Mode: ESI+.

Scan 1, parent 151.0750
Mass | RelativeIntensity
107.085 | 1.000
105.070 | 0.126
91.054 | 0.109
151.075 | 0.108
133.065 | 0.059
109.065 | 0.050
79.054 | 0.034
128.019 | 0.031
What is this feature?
Likely formula C9H10O2 ([M+H]+, ion C9H11O2+). Likely class: Benzene and substituted derivatives. RT = 199 s.
Assigned peaks: 91.054 C7H7+ loss of C2H4O2 | 105.070 C8H9+ loss of CH2O2 | 107.085 C8H11+ loss of CO2 | 109.065 C7H9O+ loss of C2H2O | 133.065 C9H9O+ loss of H2O | 151.075 precursor
Structure candidates for C9H10O2 [M+H]+, most likely first: 3,4-Dimethylbenzoic acid, Cc1ccc(C(=O)O)cc1C, p=0.23 | Hydrocinnamic acid, O=C(O)CCc1ccccc1, p=0.09 | 3,5-dimethylbenzoic acid, Cc1cc(C)cc(C(=O)O)c1, p=0.08 | 2,3-dimethylbenzoic acid, Cc1cccc(C(=O)O)c1C, p=0.07 | 2,4-dimethylbenzoic acid, Cc1ccc(C(=O)O)c(C)c1, p=0.05 | other, p=0.48

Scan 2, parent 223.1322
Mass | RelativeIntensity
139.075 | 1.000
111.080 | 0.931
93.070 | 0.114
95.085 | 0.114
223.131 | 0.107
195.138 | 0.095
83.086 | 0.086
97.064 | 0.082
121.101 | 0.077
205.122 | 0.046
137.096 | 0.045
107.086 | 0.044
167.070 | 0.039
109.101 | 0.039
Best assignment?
Composition C13H19O3+; not identified further. RT = 203 s.
Assigned peaks: 83.086 C6H11+ | 93.070 C7H9+ | 95.085 C7H11+ | 97.064 C6H9O+ | 107.086 C8H11+ | 111.080 C7H11O+ | 121.101 C9H13+ | 137.096 C9H13O+ loss of C4H6O2 | 139.075 C8H11O2+ loss of C5H8O | 195.138 C12H19O2+ loss of CO | 205.122 C13H17O2+ loss of H2O | 223.131 precursor

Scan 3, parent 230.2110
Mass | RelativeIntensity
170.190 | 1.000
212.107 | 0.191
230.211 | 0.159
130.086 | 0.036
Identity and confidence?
Likely formula C13H27NO2 ([M+H]+, ion C13H28NO2+). RT = 218 s.
Assigned peaks: 170.190 C11H24N+ loss of C2H4O2 | 230.211 precursor
Structure candidates for C13H27NO2 [M+H]+, most likely first: 3-(decylamino)propanoic acid, CCCCCCCCCCNCCC(=O)O, p=0.13 | CCCCCCCCC(C)NC(C)C(=O)O, p=0.06 | other, p=0.81

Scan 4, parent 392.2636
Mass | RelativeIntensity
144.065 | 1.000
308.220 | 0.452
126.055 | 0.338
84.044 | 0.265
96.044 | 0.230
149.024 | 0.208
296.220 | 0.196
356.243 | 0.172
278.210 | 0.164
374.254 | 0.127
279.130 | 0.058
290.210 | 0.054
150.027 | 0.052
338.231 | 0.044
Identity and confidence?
Likely formula C19H37NO7 ([M+H]+, ion C19H38NO7+). RT = 224 s.
Assigned peaks: 84.044 C4H6NO+ | 96.044 C5H6NO+ | 126.055 C6H8NO2+ | 144.065 C6H10NO3+ | 149.024 C8H5O3+ | 278.210 C17H28NO2+ | 296.220 C17H30NO3+ loss of C2H8O4 | 308.220 C18H30NO3+ loss of CH8O4 | 338.231 C19H32NO4+ loss of 3 H2O | 356.243 C19H34NO5+ loss of 2 H2O | 374.254 C19H36NO6+ loss of H2O
Structure candidates for C19H37NO7 [M+H]+, most likely first: CCCCCCCCCCC(O)CC(=O)NC1C(O)OC(CO)C(O)C1O (in silico), p=0.11 | CCCCCCCCCCCCOC(=O)NC1C(O)OC(CO)C(O)C1O, p=0.04 | CCCCCCCCCCC(O)CC(=O)NC(C=O)C(O)C(O)C(O)CO (in silico), p=0.03 | other, p=0.82

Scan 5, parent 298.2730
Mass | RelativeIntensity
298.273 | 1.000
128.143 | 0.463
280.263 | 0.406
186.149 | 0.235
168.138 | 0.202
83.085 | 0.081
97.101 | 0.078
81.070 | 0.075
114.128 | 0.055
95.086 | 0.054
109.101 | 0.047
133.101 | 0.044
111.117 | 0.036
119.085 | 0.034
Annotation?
Composition C18H36NO2+; not identified further. RT = 226 s.
Assigned peaks: 81.070 C6H9+ | 83.085 C6H11+ | 95.086 C7H11+ | 97.101 C7H13+ | 109.101 C8H13+ | 111.117 C8H15+ | 114.128 C7H16N+ | 119.085 C9H11+ | 128.143 C8H18N+ | 133.101 C10H13+ | 168.138 C10H18NO+ | 186.149 C10H20NO2+ | 280.263 C18H34NO+ loss of H2O | 298.273 precursor

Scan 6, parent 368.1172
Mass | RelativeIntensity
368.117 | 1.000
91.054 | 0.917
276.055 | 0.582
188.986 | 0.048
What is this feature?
Likely formula C19H24Cl2NO2 ([M]+, ion C19H24Cl2NO2+). Likely class: Benzene and substituted derivatives. RT = 228 s.
Assigned peaks: 91.054 C7H7+ | 188.986 C8H7Cl2O+ | 276.055 C12H16Cl2NO2+ loss of C7H8 | 368.117 precursor
Structure candidates for C19H24Cl2NO2 [M]+, most likely first: C[N+](C)(CCOCCOc1ccc(Cl)cc1Cl)Cc1ccccc1 (in silico), p=0.22 | other, p=0.78

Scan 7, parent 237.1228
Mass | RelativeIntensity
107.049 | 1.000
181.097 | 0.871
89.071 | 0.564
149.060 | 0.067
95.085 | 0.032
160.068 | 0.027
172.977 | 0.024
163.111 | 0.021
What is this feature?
Composition C12H17N2O3+; not identified further. RT = 253 s.
Assigned peaks: 89.071 C3H9N2O+ | 107.049 C7H7O+ | 149.060 C9H9O2+ loss of C3H8N2O | 181.097 C9H13N2O2+ loss of C3H4O

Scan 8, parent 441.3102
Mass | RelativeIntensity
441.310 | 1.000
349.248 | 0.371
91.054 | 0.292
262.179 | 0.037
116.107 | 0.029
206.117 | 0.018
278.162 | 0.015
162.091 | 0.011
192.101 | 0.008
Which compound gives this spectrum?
Composition C27H41N2O3+; not identified further. RT = 260 s.
Assigned peaks: 91.054 C7H7+ | 116.107 C6H14NO+ | 206.117 C12H16NO2+ | 262.179 C16H24NO2+ | 349.248 C20H33N2O3+ loss of C7H8 | 441.310 precursor

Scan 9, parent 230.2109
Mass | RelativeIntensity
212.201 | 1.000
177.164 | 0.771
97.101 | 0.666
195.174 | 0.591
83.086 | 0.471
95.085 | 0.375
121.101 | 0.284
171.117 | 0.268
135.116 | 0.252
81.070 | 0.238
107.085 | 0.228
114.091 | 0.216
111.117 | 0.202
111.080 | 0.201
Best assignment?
Likely formula C13H27NO2 ([M+H]+, ion C13H28NO2+). RT = 264 s.
Assigned peaks: 81.070 C6H9+ | 83.086 C6H11+ | 95.085 C7H11+ | 97.101 C7H13+ | 107.085 C8H11+ | 111.080 C7H11O+ | 111.117 C8H15+ | 114.091 C6H12NO+ | 121.101 C9H13+ | 135.116 C10H15+ loss of C3H13NO2 | 177.164 C13H21+ loss of 2 H2O + NH3 | 195.174 C13H23O+ loss of H2O + NH3 | 212.201 C13H26NO+ loss of H2O
Structure candidates for C13H27NO2 [M+H]+, most likely first: NC(=O)CCCCCCCCCCCCO (in silico), p=0.07 | 13-amino-tridecanoic acid, NCCCCCCCCCCCCC(=O)O, p=0.05 | 12-aminotridecanoic acid, CC(N)CCCCCCCCCCC(=O)O, p=0.05 | other, p=0.83

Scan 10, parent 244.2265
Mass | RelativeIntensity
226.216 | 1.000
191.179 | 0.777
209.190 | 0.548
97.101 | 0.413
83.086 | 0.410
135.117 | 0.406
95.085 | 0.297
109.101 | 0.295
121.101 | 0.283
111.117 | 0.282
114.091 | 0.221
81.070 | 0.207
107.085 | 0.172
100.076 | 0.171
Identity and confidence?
Composition C14H30NO2+; not identified further. RT = 284 s.
Assigned peaks: 81.070 C6H9+ | 83.086 C6H11+ | 95.085 C7H11+ | 97.101 C7H13+ | 100.076 C5H10NO+ | 107.085 C8H11+ | 109.101 C8H13+ | 111.117 C8H15+ | 114.091 C6H12NO+ | 121.101 C9H13+ | 191.179 C14H23+ loss of 2 H2O + NH3 | 209.190 C14H25O+ loss of H2O + NH3 | 226.216 C14H28NO+ loss of H2O

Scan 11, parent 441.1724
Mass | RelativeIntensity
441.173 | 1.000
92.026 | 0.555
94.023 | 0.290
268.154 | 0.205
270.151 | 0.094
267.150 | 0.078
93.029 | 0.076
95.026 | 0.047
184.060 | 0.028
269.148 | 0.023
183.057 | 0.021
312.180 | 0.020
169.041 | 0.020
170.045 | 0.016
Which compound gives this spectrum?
No annotation. RT = 292 s

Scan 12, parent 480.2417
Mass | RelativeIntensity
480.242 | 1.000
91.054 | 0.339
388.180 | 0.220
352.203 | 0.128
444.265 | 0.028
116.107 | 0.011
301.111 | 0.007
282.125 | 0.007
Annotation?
Unknown. RT = 300 s

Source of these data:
Source: Homo sapiens
Mass spectrometer: Q Exactive
This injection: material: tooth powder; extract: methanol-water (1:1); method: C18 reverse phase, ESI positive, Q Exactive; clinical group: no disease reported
Title: phase2 1000 teeth
Repository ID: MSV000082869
